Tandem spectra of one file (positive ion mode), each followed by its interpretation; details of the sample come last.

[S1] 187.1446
[69.0705,6] (C5H9+ (C4H10N2O2 lost)), [86.0975,100] (C5H12N+ (C4H7NO2 lost)), [87.1006,5], [128.1072,46] (C7H14NO+ (C2H5NO lost)), [129.1100,4], [145.1343,30] (C7H17N2O+ (C2H2O lost)), [146.1370,3]
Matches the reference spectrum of N-(5-acetamidopentyl)acetamide. Formula C9H18N2O2, ion [M+H]+, structure CC(=O)NCCCCCNC(C)=O. Elutes at 0.8 min.

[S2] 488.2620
[98.0614,8] (C5H8NO+), [116.0702,9] (C5H10NO2+), [164.1085,13] (C10H14NO+), [212.1270,35], [213.1242,65] (C10H17N2O3+), [230.1391,100] (C11H20NO4+), [231.1399,13], [248.1510,28] (C11H22NO5+), [261.1589,11] (C15H21N2O2+), [276.1310,27], [291.1732,16], [309.1816,43] (C16H25N2O4+ (C6H13NO5 lost)), [310.1796,10], [339.1565,11], [404.2217,20] (C21H30N3O5+ (CH8O4 lost)), [434.2262,14], [452.2412,45] (C22H34N3O7+ (2 H2O lost)), [470.2498,8] (C22H36N3O8+ (H2O lost))
Likely formula C22H37N3O9 ([M+H]+, ion C22H38N3O9+). Estimated probability 0.93. Elutes at 0.8 min.
Candidates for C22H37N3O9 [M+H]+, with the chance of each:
CC(C)CC(NCC(=O)C(O)C(O)C(O)CO)C(=O)N1CCCC1C(=O)N1CCCC1C(=O)O (in silico), p=10%
CCC(C)C(NCC(=O)C(O)C(O)C(O)CO)C(=O)N1CCCC1C(=O)N1CCCC1C(=O)O (in silico), p=6%
none of these, p=84%

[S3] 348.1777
[74.0254,11] (C2H4NO2+), [86.0975,85] (C5H12N+), [88.0388,5] (C3H6NO2+), [120.0673,7] (C4H10NO3+), [130.0503,5] (C5H8NO3+), [142.0861,5] (C7H12NO2+), [149.0620,6], [155.1182,17] (C8H15N2O+ (C6H11NO6 lost)), [183.1130,10] (C9H15N2O2+ (C5H11NO5 lost)), [184.0981,14] (C9H14NO3+ (C5H12N2O4 lost)), [201.1242,100] (C9H17N2O3+ (C5H9NO4 lost)), [202.1252,16], [215.0210,5], [215.1407,7] (C10H19N2O3+ (C4H7NO4 lost)), [241.0398,5], [260.0854,11] (C9H14N3O6+ (C5H12O lost)), [261.0852,6]
Likely formula C14H25N3O7 ([M+H]+, ion C14H26N3O7+). Estimated probability 0.96. Elutes at 0.8 min.
Candidates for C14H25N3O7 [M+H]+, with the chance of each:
Asp-Leu-Thr, CC(C)CC(NC(=O)C(N)CC(=O)O)C(=O)NC(C(=O)O)C(C)O, p=19%
Asp-Ile-Thr, CCC(C)C(NC(=O)C(N)CC(=O)O)C(=O)NC(C(=O)O)C(C)O, p=13%
none of these, p=68%

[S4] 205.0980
[91.0542,9] (C7H7+ (C4H6N2O2 lost)), [115.0546,11] (C9H7+ (C2H6N2O2 lost)), [117.0672,14] (C4H9N2O2+ (C7H4 lost)), [118.0655,100] (C8H8N+ (C3H5NO2 lost)), [119.0662,8], [130.0654,24] (C9H8N+ indolylmethyl (quinolinium)), [132.0818,19] (C9H10N+ (C2H3NO2 lost)), [133.0890,6], [142.0655,30] (C10H8N+ (CH5NO2 lost)), [143.0740,47], [144.0818,47] (C10H10N+ (CH3NO2 lost)), [145.0832,8], [146.0601,91] (C9H8NO+ (C2H5NO lost)), [147.0642,7], [155.0621,7], [159.0918,14] (C10H11N2+ tryptophan immonium), [170.0632,8], [188.0710,14] (C11H10NO2+ (NH3 lost))
Tryptophan, C11H12N2O2, [M+H]+, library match (level 2). SMILES NC(Cc1c[nH]c2ccccc12)C(=O)O. (Organoheterocyclic compounds > Indoles and derivatives). Elutes at 1.0 min.

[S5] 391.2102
[86.0964,3], [116.0712,7] (C5H10NO2+), [128.1076,5] (C7H14NO+), [164.1083,10] (C10H14NO+), [194.1198,6] (C11H16NO2+ (C6H15NO6 lost)), [212.1290,15] (C11H18NO3+ (C6H13NO5 lost)), [213.1363,5], [229.1561,5] (C11H21N2O3+ (C6H10O5 lost)), [230.1394,100] (C11H20NO4+ (C6H11NO4 lost)), [231.1423,10], [242.1045,5] (C11H16NO5+ (C6H15NO3 lost)), [248.1520,8], [307.1669,34] (C16H23N2O4+ (CH8O4 lost)), [308.1676,5], [337.1802,4], [355.1893,30] (C17H27N2O6+ (2 H2O lost)), [356.1886,6], [373.1982,6] (C17H29N2O7+ (H2O lost))
Likely formula C17H30N2O8 ([M+H]+, ion C17H31N2O8+). Likely class: Carboxylic acids and derivatives. Estimated probability 0.93. Elutes at 1.2 min.
Candidates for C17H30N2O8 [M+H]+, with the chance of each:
CC(C)CC(NCC(=O)C(O)C(O)C(O)CO)C(=O)N1CCCC1C(=O)O (in silico), p=17%
CCC(C)C(NCC(=O)C(O)C(O)C(O)CO)C(=O)N1CCCC1C(=O)O (in silico), p=3%
none of these, p=80%

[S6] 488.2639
[70.0659,7] (C4H8N+), [116.0704,9] (C5H10NO2+), [164.1081,7] (C10H14NO+), [194.1180,12] (C11H16NO2+), [212.1302,20] (C11H18NO3+), [213.1260,45], [230.1398,100] (C11H20NO4+), [231.1444,8], [248.1528,18], [261.1614,18], [309.1835,25], [339.1563,7], [404.2202,15] (C21H30N3O5+ (CH8O4 lost)), [405.2223,8] (C18H33N2O8+ (C4H5NO lost)), [434.2321,11] (C22H32N3O6+ (3 H2O lost)), [452.2414,24] (C22H34N3O7+ (2 H2O lost)), [453.2521,9], [470.2509,8] (C22H36N3O8+ (H2O lost))
Likely formula C22H37N3O9 ([M+H]+, ion C22H38N3O9+). Estimated probability 0.92. Elutes at 1.3 min.
Candidates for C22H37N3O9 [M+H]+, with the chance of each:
CC(C)CC(NCC(=O)C(O)C(O)C(O)CO)C(=O)N1CCCC1C(=O)N1CCCC1C(=O)O (in silico), p=10%
CCC(C)C(NCC(=O)C(O)C(O)C(O)CO)C(=O)N1CCCC1C(=O)N1CCCC1C(=O)O (in silico), p=6%
none of these, p=84%

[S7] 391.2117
[116.0737,8], [164.1064,7] (C10H14NO+), [194.1213,10], [212.1330,14], [213.1369,5], [229.1523,7], [230.1409,100] (C11H20NO4+ (C6H11NO4 lost)), [231.1454,16], [248.1552,11], [307.1706,33], [309.1775,5], [355.1888,20] (C17H27N2O6+ (2 H2O lost)), [373.2058,9]
Likely formula C17H30N2O8 ([M+H]+, ion C17H31N2O8+). Likely class: Carboxylic acids and derivatives. Estimated probability 0.92. Elutes at 1.7 min.
Candidates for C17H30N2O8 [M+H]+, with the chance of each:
CC(C)CC(NCC(=O)C(O)C(O)C(O)CO)C(=O)N1CCCC1C(=O)O (in silico), p=17%
CCC(C)C(NCC(=O)C(O)C(O)C(O)CO)C(=O)N1CCCC1C(=O)O (in silico), p=3%
none of these, p=80%

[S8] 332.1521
[105.0353,22] (C7H5O+ benzoyl), [149.0613,100] (C9H9O2+ (C9H13NO3 lost)), [150.0648,11]
Diethylene glycol dibenzoate, O=C(OCCOCCOC(=O)c1ccccc1)c1ccccc1; C18H18O5, [M+NH4]+. No standard was run. Likely class: Benzene and substituted derivatives. Estimated probability 0.97. Elutes at 1.7 min.
Candidates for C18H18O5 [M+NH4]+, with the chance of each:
Diethylene glycol dibenzoate, O=C(OCCOCCOC(=O)c1ccccc1)c1ccccc1, p=97%
none of these, p=3%

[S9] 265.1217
[83.0624,4], [84.0460,38] (C4H6NO+ (C9H11NO3 lost)), [91.0553,34] (C7H7+ benzyl/tropylium), [101.0721,3], [129.0670,8] (C5H9N2O2+ (C8H8O2 lost)), [130.0509,100] (C5H8NO3+ (C8H9NO lost)), [131.0063,4], [136.0758,14] (C8H10NO+ (C5H7NO3 lost)), [147.0754,4] (C5H11N2O3+ (C8H6O lost)), [148.0573,3], [179.0067,7], [197.0136,6], [215.0260,14]
Phenylacetylglutamine, NC(=O)CCC(NC(=O)Cc1ccccc1)C(=O)O; C13H16N2O4, [M+H]+. No standard was run. Estimated probability 0.94. Elutes at 1.9 min.
Candidates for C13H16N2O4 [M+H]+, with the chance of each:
Phenylacetylglutamine, NC(=O)CCC(NC(=O)Cc1ccccc1)C(=O)O, p=94%
none of these, p=6%

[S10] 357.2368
[84.0812,100] (C5H10N+), [105.0331,6] (C7H5O+), [129.1018,17] (C6H13N2O+), [130.0859,65] (C6H12NO2+), [131.0886,5], [133.1008,5] (C10H13+), [147.1145,18] (C6H15N2O2+), [163.0775,6] (C10H11O2+ (C8H22N2O3 lost)), [193.1213,5] (C12H17O2+ (C6H16N2O3 lost)), [217.1574,22], [235.1683,10], [248.2003,9] (C16H26NO+ (C2H7NO4 lost)), [275.2105,28] (C17H27N2O+ (CH6O4 lost)), [276.2156,5], [293.2212,37] (C17H29N2O2+ (CH2O2 + H2O lost)), [294.2207,7], [321.2164,7] (C18H29N2O3+ (2 H2O lost)), [339.2284,7] (C18H31N2O4+ (H2O lost))
Likely formula C18H32N2O5 ([M+H]+, ion C18H33N2O5+). Likely class: Carboxylic acids and derivatives. Estimated probability 0.95. Elutes at 4.3 min.

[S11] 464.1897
[89.0600,3], [105.0329,12] (C7H5O+), [149.0226,26] (C8H5O3+), [149.0588,100] (C9H9O2+), [150.0619,12], [193.0494,3], [193.0828,5]
Likely formula C23H26O9 ([M+NH4]+, ion C23H30NO9+). Estimated probability 0.98. Elutes at 5.1 min.
Candidates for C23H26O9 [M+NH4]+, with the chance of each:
O=C(OCCOCCOC(=O)c1ccccc1C(=O)OCCOCCO)c1ccccc1 (in silico), p=23%
none of these, p=77%

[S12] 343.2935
[72.0821,3], [86.0958,7] (C5H12N+), [105.0330,57] (C7H5O+), [106.0350,2], [109.1000,3], [118.0853,3], [163.0745,53] (C10H11O2+ (C9H28N2O lost)), [164.0769,6], [183.1730,5] (C12H23O+ (C7H16N2O2 lost)), [198.1475,2], [215.0196,3], [240.2309,100] (C15H30NO+ (C4H9NO2 lost)), [241.2328,15], [242.2365,2]
Composition C19H39N2O3+; not identified further. Likely class: Carboxylic acids and derivatives. Estimated probability 1.00. Elutes at 5.2 min.

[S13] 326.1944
[70.0669,26] (C4H8N+), [72.0821,15] (C4H10N+), [84.0814,13] (C5H10N+), [91.0548,16] (C7H7+), [95.0863,17] (C7H11+), [105.0335,12] (C7H5O+), [105.0702,11] (C8H9+), [107.0835,13], [114.0549,25] (C5H8NO2+), [116.0695,100] (C5H10NO2+), [119.0851,12] (C9H11+), [133.0989,40], [147.1161,52] (C11H15+ (C6H13NO5 lost)), [165.1266,24] (C11H17O+ (C6H11NO4 lost)), [175.1089,13], [193.1212,39] (C12H17O2+ (C5H11NO3 lost)), [264.1954,22] (C16H26NO2+ (CH2O3 lost)), [308.1827,28] (C17H26NO4+ (H2O lost))
Likely formula C17H27NO5 ([M+H]+, ion C17H28NO5+). Likely class: Carboxylic acids and derivatives. Estimated probability 0.91. Elutes at 5.2 min.

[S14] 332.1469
[105.0331,23] (C7H5O+ benzoyl), [121.0279,5] (C7H5O2+), [149.0586,100] (C9H9O2+ (C9H13NO3 lost)), [150.0619,6], [165.0530,13] (C9H9O3+ (C9H13NO2 lost))
Diethylene glycol dibenzoate, O=C(OCCOCCOC(=O)c1ccccc1)c1ccccc1; C18H18O5, [M+NH4]+. No standard was run. Likely class: Benzene and substituted derivatives. Estimated probability 0.97. Elutes at 5.2 min.
Candidates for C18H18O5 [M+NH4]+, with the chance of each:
Diethylene glycol dibenzoate, O=C(OCCOCCOC(=O)c1ccccc1)c1ccccc1, p=97%
none of these, p=3%

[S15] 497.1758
[129.0535,2], [133.0981,1], [144.0096,1], [149.0560,1] (C7H10NaO2+), [157.0830,1] (C6H14NaO3+), [159.1173,2] (C12H15+), [161.0366,1], [185.1321,1], [217.0983,1], [233.0764,27] (C11H14NaO4+), [234.0820,3], [251.1439,1], [261.1057,2], [277.0662,10] (C12H14NaO6+), [375.1446,1], [381.0923,26] (C19H18NaO7+ (C6H12O2 lost)), [382.0942,5], [497.1758,100] (C25H30NaO9+ precursor)
Likely formula C25H30O9 ([M+Na]+, ion C25H30NaO9+). Likely class: Benzene and substituted derivatives. Estimated probability 0.90. Elutes at 5.7 min.

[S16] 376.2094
[95.0494,7] (C6H7O+), [105.0330,8] (C7H5O+), [105.0714,7] (C8H9+), [107.0837,5], [119.0849,5] (C9H11+), [120.0806,100] (C8H10N+), [121.0828,6], [131.0498,7] (C9H7O+), [133.1026,8] (C10H13+), [146.0581,6], [147.1146,20], [149.0600,26] (C9H9O2+), [165.1262,7] (C11H17O+), [166.0861,23] (C9H12NO2+), [175.1109,5] (C12H15O+), [193.1242,15] (C12H17O2+ (C9H13NO3 lost)), [242.1121,5], [312.1943,8] (C20H26NO2+ (CH2O2 + H2O lost))
Likely formula C21H29NO5 ([M+H]+, ion C21H30NO5+). Estimated probability 0.93. Elutes at 5.8 min.

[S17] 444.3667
[83.0848,2], [85.0288,55] (C4H5O2+), [86.0315,3], [97.1019,2], [135.1156,3] (C10H15+), [144.1010,11] (C7H14NO2+), [163.1478,2], [247.2405,2], [255.1569,2], [265.2505,5] (C18H33O+ (C7H17NO4 lost)), [269.1747,2], [283.1873,2], [297.2027,2], [311.2201,2], [367.2838,15] (C22H39O4+ (C3H11NO lost)), [368.2885,3], [373.2254,3], [444.3669,100] (C25H50NO5+ precursor)
[M+H]+ of CAR 18:0;O, C25H49NO5 (rule-based lipid annotation). Elutes at 6.1 min.

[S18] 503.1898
[99.0448,3], [105.0330,11] (C7H5O+), [149.0590,100] (C9H9O2+), [150.0635,13], [151.0660,2], [193.0841,3], [282.0851,2]
Composition C26H31O10+; not identified further. Estimated probability 0.99. Elutes at 6.2 min.

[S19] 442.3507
[83.0842,5] (C6H11+), [85.0283,25] (C4H5O2+), [95.0857,9] (C7H11+), [97.1011,5] (C7H13+), [107.0860,5] (C8H11+), [123.1168,8] (C9H15+), [141.1264,34] (C9H17O+), [144.1009,8] (C7H14NO2+), [149.0594,8] (C9H9O2+), [169.1574,5] (C11H21O+), [180.9906,6], [235.2388,5], [253.2517,15] (C17H33O+ (C8H15NO4 lost)), [263.2339,9], [281.2447,6] (C18H33O2+ (C7H15NO3 lost)), [299.2563,23] (C18H35O3+ (C7H13NO2 lost)), [300.2592,5], [442.3513,100] (C25H48NO5+ precursor)
Fragments are those of a acylcarnitine. Mass fits CAR 18:1;O, C25H47NO5, as [M+H]+. Elutes at 6.3 min.

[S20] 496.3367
[104.1052,13], [184.0730,100] (C5H15NO4P+), [185.0780,12], [215.0244,8], [478.3223,10], [496.3378,27] (C24H51NO7P+ precursor)
Composition C24H51NO7P+; not identified further. Estimated probability 0.99. Elutes at 6.5 min.

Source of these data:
Organism: Homo sapiens
Instrument: maXis
Study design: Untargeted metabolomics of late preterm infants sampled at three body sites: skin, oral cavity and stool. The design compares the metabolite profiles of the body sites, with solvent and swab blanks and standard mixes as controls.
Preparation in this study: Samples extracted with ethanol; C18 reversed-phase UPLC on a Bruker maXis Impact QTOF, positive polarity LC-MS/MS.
Run details: method: C18 RP-UPLC maXis Impact positive mode; clinical group: healthy late preterm infant; material: feces
Keywords: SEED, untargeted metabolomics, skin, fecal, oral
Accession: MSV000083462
